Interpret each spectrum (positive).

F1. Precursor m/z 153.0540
top, 50-100% | 121.0281 [C7H5O2+ loss of CH4O], 153.0546 [C8H9O3+ precursor]
low, 0-4% | 94.0446, 95.0474, 96.0527, 125.9880, 139.0314, 143.1059
-> C8H9O3+; most likely C8H8O3 as [M+H]+. No structure assigned. Retention 148 s.
Structure candidates for C8H8O3 [M+H]+, most likely first: Methyl salicylate, COC(=O)c1ccccc1O 10% | none of these 90%

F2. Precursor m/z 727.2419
top, 50-100% | 273.0749 [C15H13O5+]
high, 15-50% | 85.0277 [C4H5O2+], 129.0537 [C6H9O3+], 147.0643 [C6H11O4+], 153.0170 [C7H5O4+], 274.0795, 419.1321 [C21H23O9+]
mid, 4-15% | 195.0282 [C9H7O5+], 257.0999 [C12H17O6+], 293.1226 [C12H21O8+], 315.0854 [C17H15O6+], 383.1119 [C21H19O7+], 401.1201 [C21H21O8+], 435.1248 [C21H23O10+]
-> C33H43O18+; most likely C33H42O18 as [M+H]+. No structure assigned. Likely class: Flavonoids. Retention 151 s.
Structure candidates for C33H42O18 [M+H]+, most likely first: Naringin 6''-rhamnoside, CC1OC(OCC2OC(Oc3cc(O)c4c(c3)OC(c3ccc(O)cc3)CC4=O)C(OC3OC(C)C(O)C(O)C3O)C(O)C2O)C(O)C(O)C1O 16% | CC1OC(OC2C(OC3C(Oc4cc(O)c5c(c4)OC(c4ccc(O)cc4)CC5=O)OC(CO)C(O)C3O)OC(C)C(O)C2O)C(O)C(O)C1O (in silico) 4% | none of these 80%

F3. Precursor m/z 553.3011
top, 50-100% | 553.3011 [C30H41N4O6+ precursor]
high, 15-50% | 468.2130 [C25H30N3O6+ loss of C5H11N]
mid, 4-15% | 86.0958 [C5H12N+], 146.0596 [C9H8NO+], 188.1425 [C13H18N+], 232.1564, 259.1437 [C15H19N2O2+], 295.1642 [C15H23N2O4+], 383.1964 [C22H27N2O4+], 440.2163 [C24H30N3O5+], 469.2166, 536.2740 [C30H38N3O6+ loss of NH3], 537.2770
low, 0-4% | 275.1383 [C15H19N2O3+]
-> C30H41N4O6+; most likely C30H40N4O6 as [M+H]+. No structure assigned. Retention 164 s.

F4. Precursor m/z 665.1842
top, 50-100% | 665.1846 [C32H34NaO14+ precursor]
mid, 4-15% | 271.0598 [C15H11O5+], 325.1095, 337.1056, 338.1074, 355.1235, 399.0788 [C13H19O14+], 662.1703
low, 0-4% | 133.0669, 137.0644, 208.0600, 326.1136, 662.6838, 663.1656
-> Composition C32H34NaO14+; not identified further. Another ion of the same compound would help confirm this. Retention 201 s.

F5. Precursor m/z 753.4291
top, 50-100% | 753.4303 [C38H57N8O8+ precursor]
high, 15-50% | 226.1172 [C10H16N3O3+]
mid, 4-15% | 198.1228 [C9H16N3O2+], 217.1334 [C13H17N2O+], 227.1203, 245.1269, 339.2019, 396.2227, 470.2319, 481.3095, 509.3083, 640.3444, 641.3485, 725.4371 [C37H57N8O7+ loss of CO]
-> C38H57N8O8+; most likely C38H56N8O8 as [M+H]+. No structure assigned. Likely class: Carboxylic acids and derivatives. Retention 273 s.

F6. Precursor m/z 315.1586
top, 50-100% | 163.0381 [C9H7O3+]
high, 15-50% | 93.0691 [C7H9+], 135.1161 [C10H15+], 153.1254
mid, 4-15% | 107.0837, 149.0598 [C9H9O2+], 164.0439, 175.0384 [C10H7O3+], 199.0379 [C12H7O3+], 201.0528 [C12H9O3+], 213.0540 [C13H9O3+], 217.0883, 297.1498 [C19H21O3+ loss of H2O]
low, 0-4% | 91.0523
-> Composition C19H23O4+; not identified further. Retention 367 s.

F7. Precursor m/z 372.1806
top, 50-100% | 203.0330 [C11H7O4+]
high, 15-50% | 135.1158 [C10H15+], 153.1264 [C10H17O+], 204.0381
mid, 4-15% | 81.0682, 147.0460, 215.0329 [C12H7O4+], 257.0837
low, 0-4% | 107.0881, 131.0486, 154.1297, 307.0697, 316.0770, 337.1430
-> C21H26NO5+; most likely C21H22O5 as [M+NH4]+. No structure assigned. Likely class: Coumarins and derivatives. Retention 400 s.
Structure candidates for C21H22O5 [M+NH4]+, most likely first: Epoxybergamottin, CC(=CCOc1c2ccoc2cc2oc(=O)ccc12)CCC1OC1(C)C 17% | none of these 83%

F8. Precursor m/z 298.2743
top, 50-100% | 257.2473 [C16H33O2+ loss of C2H3N]
high, 15-50% | 239.2389, 275.2575
mid, 4-15% | 81.0687 [C6H9+], 85.1013 [C6H13+], 97.1044, 205.0475, 205.9127, 231.1021, 239.2121, 254.2933, 257.1973, 276.2591, 296.2975
-> Composition C18H36NO2+; not identified further. Retention 603 s.

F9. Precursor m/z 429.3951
top, 50-100% | 109.1001 [C8H13+]
high, 15-50% | 127.1104 [C8H15O+], 393.3756 [C26H49O2+ loss of 2 H2O]
mid, 4-15% | 81.0696 [C6H9+], 83.0857 [C6H11+], 110.1000, 122.1020, 145.1210 [C8H17O2+], 244.8367, 260.8772, 394.3708, 394.7991, 411.3790 [C26H51O3+ loss of H2O], 427.3059
-> C26H53O4+; most likely C26H52O4 as [M+H]+. No structure assigned. Likely class: Fatty Acyls. Retention 685 s.

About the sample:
Species: Citrus sinensis
Mass spectrometer: maXis 4G
Preparation in this study: Ethanol extraction of leaf, budwood and root tissue; LC-MS/MS on a Bruker maXis 4G qTOF; ethanol blanks run on plates.
Health: Sick
Material: Budwood
Setting: orchard grove
Disease rating: 4.5
Strain: Ruby Red scion
Extract: ethanol
Genotype: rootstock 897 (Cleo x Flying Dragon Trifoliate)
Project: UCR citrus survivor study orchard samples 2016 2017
